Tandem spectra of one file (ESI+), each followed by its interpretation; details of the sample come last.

{"spectrum": "F1", "precMz": 138.0533, "precursorCharge": "1+", "productMz": [53.0406, 55.9322, 78.0340, 81.9381, 82.9368, 92.0488, 93.0547, 94.0652, 95.0613, 96.0780, 97.9339, 107.0326, 120.0451, 120.9623, 121.0361, 138.0536], "rel": [11, 4, 47, 33, 3, 66, 20, 58, 7, 6, 6, 3, 6, 3, 5, 100], "assignment": ["", "", "C5H4N+ loss of C2H4O2", "", "", "C6H6N+ loss of CH2O2", "", "C6H8N+ loss of CO2", "", "", "", "", "C7H6NO+ loss of H2O", "", "", "C7H8NO2+ precursor"]}
Annotation: The ion is C7H8NO2+. Elutes at 0.2 min.

{"spectrum": "F2", "precMz": 329.0818, "precursorCharge": "1+", "productMz": [167.0318, 168.0354, 185.0418, 329.0834], "rel": [100, 9, 14, 57], "assignment": ["C6H8NaO4+", "", "C6H10NaO5+", "C12H18NaO9+ precursor"]}
Annotation: Likely formula C12H18O9 ([M+Na]+, ion C12H18NaO9+). Elutes at 0.4 min.

{"spectrum": "F3", "precMz": 110.0593, "precursorCharge": "1+", "productMz": [53.0383, 54.0051, 54.0331, 55.0187, 55.0549, 65.0381, 66.0317, 67.0415, 67.0549, 68.0489, 69.0333, 80.0484, 81.0390, 81.0527, 82.0645, 83.0577, 92.0488, 93.0578, 94.0281, 105.9507, 108.0431, 110.0601], "rel": [1, 1, 2, 3, 4, 7, 2, 14, 2, 3, 3, 9, 1, 1, 15, 1, 4, 1, 7, 1, 1, 100], "assignment": ["C4H5+ loss of C2H3NO", "", "C3H4N+ loss of C3H4O", "C3H3O+ loss of C3H5N", "C4H7+ loss of C2HNO", "C5H5+ loss of CH3NO", "", "", "C5H7+ loss of HNCO", "C4H6N+ loss of C2H2O", "C4H5O+ loss of C2H3N", "C5H6N+ loss of CH2O", "", "", "C5H8N+ loss of CO", "", "C6H6N+ loss of H2O", "", "C5H4NO+ loss of CH4", "", "", "C6H8NO+ precursor"]}
Annotation: Likely formula C6H7NO ([M+H]+, ion C6H8NO+). Elutes at 0.4 min.

{"spectrum": "F4", "precMz": 126.0541, "precursorCharge": "1+", "productMz": [53.0385, 54.0431, 55.0185, 55.0522, 57.0332, 57.0519, 66.0103, 67.0194, 69.0313, 70.0289, 70.0636, 72.0544, 73.0410, 75.0225, 80.0498, 82.0652, 83.0117, 84.0423, 84.0773, 97.0491, 99.0217, 108.0473, 109.0238, 126.0549], "rel": [13, 1, 6, 6, 2, 1, 3, 6, 2, 1, 2, 1, 2, 5, 19, 4, 4, 4, 6, 3, 3, 5, 3, 100], "assignment": ["C4H5+ loss of C2H3NO2", "", "C3H3O+ loss of C3H5NO", "", "C3H5O+ loss of C3H3NO", "", "", "", "", "C3H4NO+ loss of C3H4O", "C4H8N+ loss of C2O2", "", "", "", "C5H6N+ loss of CH2O2", "C5H8N+ loss of CO2", "C4H3O2+ loss of C2H5N", "", "", "", "", "", "", "C6H8NO2+ precursor"]}
Annotation: The ion is C6H8NO2+. Elutes at 0.5 min.

{"spectrum": "F5", "precMz": 520.3442, "precursorCharge": "1+", "productMz": [137.0826, 143.0549, 153.0746, 161.0602, 164.0394, 171.0831, 172.0855, 179.0895, 189.0939, 190.0946, 197.0964, 339.2036, 341.2151, 342.2184, 357.2153, 359.2281, 360.2300], "rel": [4, 7, 11, 8, 5, 49, 5, 5, 15, 5, 6, 5, 14, 5, 13, 100, 21], "assignment": ["", "", "C5H13O5+", "C10H9O2+", "", "", "", "C7H15O5+", "", "", "C14H13O+", "C15H31O8+", "C15H33O8+", "", "", "", ""]}
Annotation: The ion is C24H51NNaO9+. Another ion of the same compound would help confirm this. Elutes at 2.4 min.

{"spectrum": "F6", "precMz": 522.3599, "precursorCharge": "1+", "productMz": [71.0469, 85.0269, 109.0997, 143.1055, 147.0665, 153.1235, 164.0919, 171.1357, 181.1549, 189.1475, 190.1504, 200.1680, 217.1792, 243.2334, 323.2545, 341.2651, 342.2824, 359.2818, 360.2881, 361.2847, 361.2993], "rel": [4, 10, 9, 11, 5, 28, 6, 75, 6, 23, 9, 6, 7, 6, 9, 18, 10, 100, 27, 5, 5], "assignment": ["", "C4H5O2+", "C8H13+", "C8H15O2+", "", "", "C6H14NO4+", "C10H19O2+", "", "C10H21O3+", "", "", "C12H25O3+", "C15H31O2+", "", "C20H37O4+", "", "", "", "", ""]}
Annotation: The ion is C26H52NO9+. Class: Fatty Acyls. Elutes at 2.5 min.

{"spectrum": "F7", "precMz": 137.1313, "precursorCharge": "1+", "productMz": [51.0236, 52.0311, 53.0389, 54.0456, 55.0280, 55.0566, 56.0564, 57.0608, 65.0393, 66.0449, 67.0529, 69.0685, 77.0385, 79.0540, 81.0676, 91.0573, 92.0492], "rel": [21, 5, 50, 9, 5, 12, 13, 17, 19, 10, 100, 21, 41, 51, 24, 8, 16], "assignment": ["C4H3+ loss of C6H14", "", "C4H5+ loss of C6H12", "", "", "", "", "", "C5H5+ loss of C5H12", "", "C5H7+ loss of C5H10", "C5H9+ loss of C5H8", "", "C6H7+ loss of C4H10", "", "", ""]}
Annotation: The ion is C10H17+. Elutes at 2.6 min.

{"spectrum": "F8", "precMz": 199.1676, "precursorCharge": "1+", "productMz": [55.0201, 55.0538, 56.0563, 57.0376, 57.0709, 59.0475, 69.0719, 70.0726, 73.0298, 77.0369, 79.0535, 81.0731, 83.0863, 84.0888, 86.1087, 93.0695, 95.0863, 96.0871, 97.0642, 99.0770, 107.0838, 111.0812, 121.0993, 125.0935, 137.1351, 139.1088, 163.1488, 185.0960], "rel": [9, 100, 12, 10, 56, 7, 38, 5, 7, 7, 29, 24, 40, 24, 13, 32, 15, 8, 37, 6, 24, 10, 14, 6, 22, 9, 13, 9], "assignment": ["", "C4H7+", "", "", "C4H9+", "C3H7O+", "", "", "C3H5O2+", "C6H5+", "C6H7+", "", "C6H11+", "", "", "C7H9+", "C7H11+", "", "C6H9O+", "", "C8H11+ loss of C4H12O2", "C7H11O+ loss of C5H12O", "C9H13+ loss of C3H10O2", "", "", "", "C12H19+ loss of 2 H2O", ""]}
Annotation: The ion is C12H23O2+. Elutes at 2.6 min.

{"spectrum": "F9", "precMz": 583.3787, "precursorCharge": "1+", "productMz": [73.0293, 85.0272, 89.0585, 136.0765, 169.0464, 170.0492, 187.0590, 188.0626, 211.1241, 219.1910, 229.1533, 239.1562, 240.1654, 267.1949, 282.0503, 329.1478, 413.2451, 414.2449, 415.2507, 420.3108, 434.8522, 437.3258, 438.3303, 439.3179, 579.9497, 583.3704], "rel": [8, 5, 31, 19, 50, 13, 17, 6, 15, 5, 12, 27, 19, 74, 8, 11, 22, 11, 9, 11, 4, 100, 26, 8, 4, 19], "assignment": ["C3H5O2+", "", "C4H9O2+", "", "C6H10NaO4+", "", "C8H11O5+", "", "", "", "C14H22NaO+", "", "", "", "", "", "", "", "", "", "", "", "", "", "", ""]}
Annotation: Likely formula C30H56O9 ([M+Na]+, ion C30H56NaO9+). Class: Fatty Acyls. Elutes at 2.8 min.
Structure candidates for C30H56O9 [M+Na]+, most likely first: 0.14 CCCCCCCCCCCC(CC(=O)OC(CCCCCCC)CC(=O)O)OC1OC(C)C(O)C(O)C1O; 0.13 CCCCCCCCCC(CC(=O)O)OC(=O)CC(CCCCCCCCC)OC1OC(C)C(O)C(O)C1O; 0.03 CCCCCCCCCCCC(CC(=O)O)OC(=O)CC(CCCCCCC)OC1OC(C)C(O)C(O)C1O (in silico); 0.70 none of these

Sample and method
Organism or sample type: Antarctic bacteria
Acquired on: Agilent QTOF
Preparation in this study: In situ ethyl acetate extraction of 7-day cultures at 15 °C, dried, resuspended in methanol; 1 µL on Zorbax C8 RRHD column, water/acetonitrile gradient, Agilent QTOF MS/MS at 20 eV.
Medium: M2
Treatment: sodium nitroprusside (SNP)
Dataset: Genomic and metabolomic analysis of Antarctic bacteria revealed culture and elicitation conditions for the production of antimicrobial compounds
